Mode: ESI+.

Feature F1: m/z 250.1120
250.112/100 <C11H16N5S+ precursor>;182.049/70 <C6H8N5S+ (C5H8 lost)>;134.045/14 <C5H4N5+ (C6H12S lost)>;194.049/11 <C7H8N5S+ (C4H8 lost)>;165.021/6 <C6H5N4S+ (C5H11N lost)>;183.054/5;152.056/3;167.030/2;177.072/2;174.040/2;119.037/2;149.996/1;141.042/1
Identity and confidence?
C11H16N5S+; most likely C11H15N5S as [M+H]+. No structure assigned. tR 3.2 min.
Chance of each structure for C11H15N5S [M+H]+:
  34% N-(3-methylbut-2-enyl)-2-methylsulfanyl-7H-purin-6-amine, CSc1nc(NCC=C(C)C)c2[nH]cnc2n1
  66% something else

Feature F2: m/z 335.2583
81.033/100 <C5H5O+>;317.245/42 <C21H33O2+ (H2O lost)>;95.051/28;121.062/27;131.084/26 <C10H11+>;195.138/25;95.084/22 <C7H11+>;318.253/22 <C21H34O2+•>;235.168/20 <C15H23O2+ (C6H12O lost)>;93.070/20 <C7H9+>;335.255/19 <C21H35O3+ precursor>;185.130/19;333.108/17;83.050/16 <C5H7O+>;91.050/16;99.080/15 <C6H11O+>;133.102/14;193.123/14
What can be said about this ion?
Composition C21H35O3+; not identified further. tR 3.3 min.

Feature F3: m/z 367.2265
147.079/100 <C10H11O+>;121.064/56 <C8H9O+>;173.096/52 <C12H13O+ (C12H18O2 lost)>;267.175/36;159.081/36;367.227/35 <C24H31O3+ precursor>;321.221/34;161.095/21 <C11H13O+>;161.132/20 <C12H17+>;171.080/18 <C12H11O+ (C12H20O2 lost)>;322.225/17;349.216/17;105.069/16 <C8H9+>;131.085/14 <C10H11+>;158.071/13 <C11H10O+•>;107.085/13 <C8H11+>;91.052/12;147.114/12
What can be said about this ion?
Composition C24H31O3+; not identified further. tR 3.5 min.
Chance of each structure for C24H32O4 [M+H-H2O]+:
  7% CC(C=CC(=O)O)C1CCC2C3CCC4=CC(=O)C=CC4(C)C3CC(O)C12C
  5% CC(C=CC(=O)O)C1CCC2C3C(O)CC4=CC(=O)C=CC4(C)C3CCC12C (in silico)
  3% COc1ccc2c(c1)CCC1C2CCC2(C)C1CCC2(O)CC=CCC(=O)O
  85% something else

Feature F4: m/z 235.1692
81.033/100 <C5H5O+ (C10H18O lost)>;235.170/40 <C15H23O2+ precursor>;81.070/26 <C6H9+ (C9H14O2 lost)>;135.080/23 <C9H11O+ (C6H12O lost)>;93.069/20 <C7H9+ (C8H14O2 lost)>;121.063/17;121.100/16 <C9H13+ (C6H10O2 lost)>;95.086/16;91.053/15 <C7H7+ (C8H16O2 lost)>;98.974/14;226.121/14;107.083/14;119.085/13 <C9H11+ (C6H12O2 lost)>;134.994/13;84.961/12;79.055/12 <C6H7+ (C9H16O2 lost)>;145.098/12;205.040/12
Best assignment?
Composition C15H23O2+; not identified further. tR 3.3 min.

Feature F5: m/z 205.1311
205.131/100 <C10H18N2NaO+ precursor>;178.120/33 <C9H17NNaO+ (HCN lost)>;179.123/3;196.133/2;181.082/2;197.137/1;167.023/1;168.076/1;169.160/1;143.084/1;113.093/1
What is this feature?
Composition C10H18N2NaO+; not identified further. tR 2.9 min.

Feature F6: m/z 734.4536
215.127/100 <C11H19O4+>;734.453/67 <C33H68NO16+ precursor>;699.416/26;259.153/22 <C13H23O5+>;717.428/21;133.085/20 <C6H13O3+>;216.130/19;347.205/15 <C17H31O7+>;89.058/14;177.111/11 <C8H17O4+>;303.179/10 <C15H27O6+>;175.094/8;700.417/8;197.115/7 <C11H17O3+>;241.148/7;701.425/6;125.098/6;435.255/5
Which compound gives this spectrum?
C33H68NO16+; most likely C33H64O16 as [M+NH4]+. No structure assigned. tR 3.1 min.
Chance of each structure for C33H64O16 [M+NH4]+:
  19% O=C(O)CCCCCCCC(=O)OCCOCCOCCOCCOCCOCCOCCOCCOCCOCCOCCOCCO (in silico)
  81% something else

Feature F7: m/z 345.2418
173.096/100 <C12H13O+ (C10H20O2 lost)>;147.080/68 <C10H11O+ (C12H22O2 lost)>;171.080/32 <C12H11O+ (C10H22O2 lost)>;149.130/22;161.097/20;309.223/19;159.083/18;187.109/18;135.119/13;223.136/13;327.232/13;148.082/12;283.153/11;111.079/11 <C7H11O+>;107.088/10;86.054/10;144.059/10;186.094/10
Best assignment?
Composition C22H33O3+; not identified further. tR 3.2 min.

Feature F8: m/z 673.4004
215.127/100 <C11H19O4+>;133.084/31 <C6H13O3+>;89.059/19 <C4H9O2+>;303.180/17;259.156/15;177.111/12 <C8H17O4+>;221.138/10 <C10H21O5+>;655.389/10;347.211/9;87.043/9 <C4H7O2+>;671.347/8;216.132/8;199.122/5;391.229/5 <C19H35O8+>;189.111/5 <C9H17O4+>;99.044/5 <C5H7O2+>;197.114/4;435.262/4
Identity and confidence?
C31H61O15+; most likely C31H60O15 as [M+H]+. No structure assigned. tR 3.1 min.
Chance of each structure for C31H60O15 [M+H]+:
  18% O=C(O)CCCCCCCC(=O)OCCOCCOCCOCCOCCOCCOCCOCCOCCOCCOCCO (in silico)
  82% something else

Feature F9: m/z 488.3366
488.335/100 <C29H46NO5+ precursor>;428.313/47 <C27H42NO3+ (C2H4O2 lost)>;161.131/21 <C12H17+>;271.205/20 <C19H27O+>;410.308/18;429.320/16 <C27H43NO3+•>;470.326/8;411.307/7 <C24H43O5+ (C5H3N lost)>;121.064/7 <C8H9O+>;381.282/7;119.084/7 <C9H11+>;159.114/6;430.324/5;272.210/5;145.099/5;95.084/4;156.101/4 <C8H14NO2+>;133.101/4 <C10H13+>
Annotation?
C29H46NO5+; most likely C29H45NO5 as [M+H]+. No structure assigned. tR 3.4 min.

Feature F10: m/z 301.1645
121.100/100 <C9H13+ (C6H12O6 lost)>;93.069/35 <C7H9+>;79.053/18 <C6H7+>;139.107/14;256.186/11;83.048/10 <C5H7O+>;183.113/9;91.052/8;128.064/6;197.108/6;125.055/6;157.108/6;78.043/5;165.040/5;195.104/5;207.049/5;181.121/5 <C11H17O2+ (C4H8O4 lost)>;271.155/5
What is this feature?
Composition C15H25O6+; not identified further. tR 3.5 min.

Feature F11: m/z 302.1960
102.092/100 <C5H12NO+>;302.195/96 <C15H28NO5+ precursor>;283.177/54 <C15H25NO4+•>;123.118/29;133.087/22 <C9H11N+•>;89.058/21;266.945/14;223.083/13;245.069/13;177.113/13;284.183/13 <C15H26NO4+ (H2O lost)>;215.164/12 <C12H23O3+ (C3H5NO2 lost)>;81.069/11 <C6H9+>;164.874/11;285.145/11;187.006/11;292.997/11;293.102/11
What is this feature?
Composition C15H28NO5+; not identified further. tR 1.6 min.

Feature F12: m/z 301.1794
121.064/100 <C8H9O+ (C11H16O2 lost)>;173.095/50 <C12H13O+ (C7H12O2 lost)>;283.166/33;301.178/29 <C19H25O3+ precursor>;147.080/25 <C10H11O+ (C9H14O2 lost)>;115.054/15 <C9H7+ (C10H18O3 lost)>;255.172/15;284.175/15 <C19H24O2+•>;109.026/14;187.111/14 <C13H15O+ (C6H10O2 lost)>;158.072/13 <C11H10O+•>;193.107/12;265.157/12 <C19H21O+ (2 H2O lost)>;93.069/11 <C7H9+>;160.082/11;195.117/11;299.165/11;98.110/10
Which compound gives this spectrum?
Composition C19H25O3+; not identified further. tR 3.0 min.
Chance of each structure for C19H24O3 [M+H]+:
  26% Testolactone, CC12CCC3C(CCC4=CC(=O)C=CC43C)C1CCC(=O)O2
  16% CC12C=CC(=O)C=C1CCC1C2C(O)CC2(C)C(=O)CCC12
  10% 14-Hydroxyandrosta-1,4-diene-3,17-dione, CC12C=CC(=O)C=C1CCC1C2CCC2(C)C(=O)CCC12O
  7% CC12C=CC(=O)C=C1CCC1C2CCC2(C=O)C(O)CCC12
  41% something else

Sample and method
Organism: Homo sapiens
Acquired on: maXis
Material: feces (swab extract)
Extract: 90% ethanol
Title: AMG 500 09202016
Accession: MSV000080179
